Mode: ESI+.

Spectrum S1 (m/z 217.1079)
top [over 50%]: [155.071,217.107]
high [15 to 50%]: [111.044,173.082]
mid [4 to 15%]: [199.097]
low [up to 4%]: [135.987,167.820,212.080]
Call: Formula C10H16O5 ([M+H]+), rings plus double bonds: 3. No structure assigned. RT = 0.1 min.
Assigned peaks: 217.107 = precursor | 199.097 = C10H15O4+ loss of H2O | 173.082 = C8H13O4+ loss of C2H4O | 155.071 = C8H11O3+ loss of C2H6O2 | 111.044 = C6H7O2+

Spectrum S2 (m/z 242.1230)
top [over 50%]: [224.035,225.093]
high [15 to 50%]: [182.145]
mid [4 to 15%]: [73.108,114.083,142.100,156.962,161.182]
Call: Unassigned. RT = 0.6 min

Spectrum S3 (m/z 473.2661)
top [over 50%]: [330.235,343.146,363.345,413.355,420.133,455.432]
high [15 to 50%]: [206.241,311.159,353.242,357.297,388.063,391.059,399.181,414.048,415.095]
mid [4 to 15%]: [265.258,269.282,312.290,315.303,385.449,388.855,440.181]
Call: Unassigned. RT = 1.0 min

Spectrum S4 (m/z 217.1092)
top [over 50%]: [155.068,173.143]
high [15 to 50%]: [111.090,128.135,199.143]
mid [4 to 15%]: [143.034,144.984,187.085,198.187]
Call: Unknown. RT = 1.7 min

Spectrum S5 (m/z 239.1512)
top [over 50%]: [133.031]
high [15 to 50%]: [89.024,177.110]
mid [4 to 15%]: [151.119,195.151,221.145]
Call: No confident match or formula. RT = 2.4 min

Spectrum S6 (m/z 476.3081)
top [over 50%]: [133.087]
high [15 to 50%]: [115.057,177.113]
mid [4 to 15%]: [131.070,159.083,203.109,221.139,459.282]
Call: Best structure, with high confidence: decaethylene glycol, OCCOCCOCCOCCOCCOCCOCCOCCOCCOCCO (C20H42O11, [M+NH4]+). Likely class: Organooxygen compounds. Estimated probability 0.91. RT = 2.4 min.
Assigned peaks: 459.282 = C20H43O11+ loss of NH3 | 221.139 = C10H21O5+ | 177.113 = C8H17O4+ | 133.087 = C6H13O3+ | 131.070 = C6H11O3+
Possible structures for C20H42O11 [M+NH4]+ (probability): decaethylene glycol, OCCOCCOCCOCCOCCOCCOCCOCCOCCOCCO 0.91 | not listed 0.09

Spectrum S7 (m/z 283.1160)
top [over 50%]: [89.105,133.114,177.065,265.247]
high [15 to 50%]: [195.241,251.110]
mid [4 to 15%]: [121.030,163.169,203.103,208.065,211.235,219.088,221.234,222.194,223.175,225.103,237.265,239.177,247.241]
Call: Not annotated. RT = 2.7 min

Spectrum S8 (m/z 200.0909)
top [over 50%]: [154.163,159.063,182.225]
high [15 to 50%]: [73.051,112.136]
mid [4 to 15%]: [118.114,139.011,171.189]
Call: Unassigned. RT = 2.8 min

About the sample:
Organism: Homo sapiens
MS platform: LTQ Orbitrap Velos
Preparation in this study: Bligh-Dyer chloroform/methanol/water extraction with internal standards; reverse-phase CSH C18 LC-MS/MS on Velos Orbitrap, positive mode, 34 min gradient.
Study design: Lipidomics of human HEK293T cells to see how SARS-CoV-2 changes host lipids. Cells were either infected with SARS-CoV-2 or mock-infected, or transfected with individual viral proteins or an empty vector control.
Sample: strain: HEK293T; time: 48 h; treatment: viral protein N plasmid; material: cells
Data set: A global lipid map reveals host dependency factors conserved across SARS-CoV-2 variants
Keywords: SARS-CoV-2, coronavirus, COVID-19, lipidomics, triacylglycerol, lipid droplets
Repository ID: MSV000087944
